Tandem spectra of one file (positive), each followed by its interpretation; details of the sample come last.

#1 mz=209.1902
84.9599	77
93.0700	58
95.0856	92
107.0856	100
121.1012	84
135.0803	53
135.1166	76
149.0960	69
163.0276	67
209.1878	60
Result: Assigned ions: 135.1166 C10H15+, 121.1012 C9H13+, 107.0856 C8H11+, 95.0856 C7H11+. The ion is C14H25O+. (p = 0.98). Eluted at 571 s.

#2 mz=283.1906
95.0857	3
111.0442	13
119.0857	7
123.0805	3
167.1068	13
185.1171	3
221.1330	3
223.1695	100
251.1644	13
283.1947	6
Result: Fragment formulas: 251.1644 C15H23O3+, 223.1695 C14H23O2+. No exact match. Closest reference: Canangalia H, COC(=O)C=C(C)CCC1C(C)(O)CCC(O)C1(C)C ([M+H-2H2O]+ 249.1849), shifted by +34.0055 (+H2O2). Ion formula C16H27O4+. Treat the relationship as a lead only. Eluted at 571 s.

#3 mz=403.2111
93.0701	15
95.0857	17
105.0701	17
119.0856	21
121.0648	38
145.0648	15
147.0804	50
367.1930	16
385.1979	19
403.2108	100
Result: Main product ions: 147.0804 C10H11O+, 121.0648 C8H9O+, 119.0856 C9H11+, 105.0701 C8H9+. Ion C23H31O6+, likely [M+H]+ of C23H30O6; structure open. (p = 0.82). Eluted at 574 s.

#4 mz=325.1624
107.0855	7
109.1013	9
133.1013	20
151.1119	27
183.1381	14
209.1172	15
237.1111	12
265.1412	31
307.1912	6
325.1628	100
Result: Ion C15H26NaO6+, likely [M+Na]+ of C15H26O6; structure open. (p = 0.99). Eluted at 584 s.

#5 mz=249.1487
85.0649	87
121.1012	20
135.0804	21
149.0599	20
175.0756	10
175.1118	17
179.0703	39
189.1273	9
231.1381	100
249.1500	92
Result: Fragments: 231.1381 C15H19O2+, 179.0703 C10H11O3+, 149.0599 C9H9O2+, 135.0804 C9H11O+, 121.1012 C9H13+, 85.0649 C5H9O+. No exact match. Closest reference: 9a-hydroxy-3,4a,5-trimethyl-5,6,7,8,8a,9-hexahydro-4H-benzo[f][1]benzofuran-2-one, CC1=C2CC3(C)C(C)CCCC3CC2(O)OC1=O ([M+H-H2O]+ 233.1536), shifted by +15.9949 (+O). Ion formula C15H21O3+. The link is tentative. Eluted at 586 s.

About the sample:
Source given for the study: environmental samples
Instrument: Q Exactive
Study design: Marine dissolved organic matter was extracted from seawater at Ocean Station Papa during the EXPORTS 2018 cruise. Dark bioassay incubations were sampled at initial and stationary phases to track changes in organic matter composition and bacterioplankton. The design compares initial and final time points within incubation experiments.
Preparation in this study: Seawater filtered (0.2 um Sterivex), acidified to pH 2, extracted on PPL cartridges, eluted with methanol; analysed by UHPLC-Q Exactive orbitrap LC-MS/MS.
Time: initial
Setting: dark incubation experiment
Extract: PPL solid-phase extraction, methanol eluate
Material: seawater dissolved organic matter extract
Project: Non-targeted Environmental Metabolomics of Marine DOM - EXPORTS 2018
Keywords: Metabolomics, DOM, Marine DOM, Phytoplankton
